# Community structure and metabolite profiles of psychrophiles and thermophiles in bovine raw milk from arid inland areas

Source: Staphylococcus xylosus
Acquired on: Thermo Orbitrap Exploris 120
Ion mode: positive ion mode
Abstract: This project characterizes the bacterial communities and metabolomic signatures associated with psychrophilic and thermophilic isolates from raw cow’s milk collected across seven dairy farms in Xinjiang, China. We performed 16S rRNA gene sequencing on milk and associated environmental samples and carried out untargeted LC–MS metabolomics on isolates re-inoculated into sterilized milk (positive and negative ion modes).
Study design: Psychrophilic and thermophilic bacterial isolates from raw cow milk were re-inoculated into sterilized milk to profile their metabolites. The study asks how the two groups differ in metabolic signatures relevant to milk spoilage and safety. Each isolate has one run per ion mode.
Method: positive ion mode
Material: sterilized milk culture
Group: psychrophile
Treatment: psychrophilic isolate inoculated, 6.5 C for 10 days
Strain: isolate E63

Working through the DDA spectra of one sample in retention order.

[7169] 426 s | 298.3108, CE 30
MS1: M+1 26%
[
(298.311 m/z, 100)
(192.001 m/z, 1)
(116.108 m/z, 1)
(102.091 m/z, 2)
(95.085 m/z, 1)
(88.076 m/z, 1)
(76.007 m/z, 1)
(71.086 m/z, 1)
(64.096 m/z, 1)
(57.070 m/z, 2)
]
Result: Likely formula C19H39NO ([M+H]+, ion C19H40NO+).
Assigned peaks: 298.311 = C19H40NO+ precursor; 116.108 = C6H14NO+; 102.091 = C5H12NO+; 95.085 = C7H11+; 88.076 = C4H10NO+; 71.086 = C5H11+; 57.070 = C4H9+

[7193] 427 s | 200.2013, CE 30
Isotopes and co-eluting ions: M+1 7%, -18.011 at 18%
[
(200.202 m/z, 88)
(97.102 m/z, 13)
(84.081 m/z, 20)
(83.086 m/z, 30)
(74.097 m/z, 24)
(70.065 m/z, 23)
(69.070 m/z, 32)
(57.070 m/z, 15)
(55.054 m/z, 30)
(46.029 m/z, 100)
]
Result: Likely formula C12H25NO ([M+H]+, ion C12H26NO+).
Assigned peaks: 200.202 = C12H26NO+ precursor; 97.102 = C7H13+; 84.081 = C5H10N+; 83.086 = C6H11+; 74.097 = C4H12N+; 70.065 = C4H8N+; 69.070 = C5H9+; 57.070 = C4H9+; 55.054 = C4H7+; 46.029 = CH4NO+

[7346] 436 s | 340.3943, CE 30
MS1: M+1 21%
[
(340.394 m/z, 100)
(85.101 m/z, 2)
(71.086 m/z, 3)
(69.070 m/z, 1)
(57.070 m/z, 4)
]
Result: The ion is C23H50N+. Class: Organonitrogen compounds.
Assigned peaks: 340.394 = C23H50N+ precursor; 85.101 = C6H13+; 71.086 = C5H11+; 69.070 = C5H9+; 57.070 = C4H9+

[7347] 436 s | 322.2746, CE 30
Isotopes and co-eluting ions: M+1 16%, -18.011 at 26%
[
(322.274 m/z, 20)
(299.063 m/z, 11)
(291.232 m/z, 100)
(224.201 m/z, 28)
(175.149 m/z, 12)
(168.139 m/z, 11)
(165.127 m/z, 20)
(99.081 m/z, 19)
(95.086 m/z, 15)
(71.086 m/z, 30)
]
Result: Likely formula C20H35NO2 ([M+H]+, ion C20H36NO2+). Class: Fatty Acyls.
Ranked candidates for C20H35NO2 [M+H]+: 10% CCCCCc1cc(C)c(CCCCCCCCC(=O)NC)o1 (in silico); 90% none of these
Assigned peaks: 322.274 = C20H36NO2+ precursor; 291.232 = C19H31O2+; 224.201 = C14H26NO+; 175.149 = C13H19+; 168.139 = C10H18NO+; 165.127 = C11H17O+; 99.081 = C6H11O+; 95.086 = C7H11+; 71.086 = C5H11+

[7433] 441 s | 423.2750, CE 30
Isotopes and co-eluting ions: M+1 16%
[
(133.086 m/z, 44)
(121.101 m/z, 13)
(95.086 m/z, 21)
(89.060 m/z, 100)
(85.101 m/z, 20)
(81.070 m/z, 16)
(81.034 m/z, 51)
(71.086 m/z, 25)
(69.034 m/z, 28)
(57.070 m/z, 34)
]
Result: The ion is C24H39O6+.
Assigned peaks: 121.101 = C9H13+; 95.086 = C7H11+; 85.101 = C6H13+; 81.070 = C6H9+; 81.034 = C5H5O+; 71.086 = C5H11+; 69.034 = C4H5O+; 57.070 = C4H9+
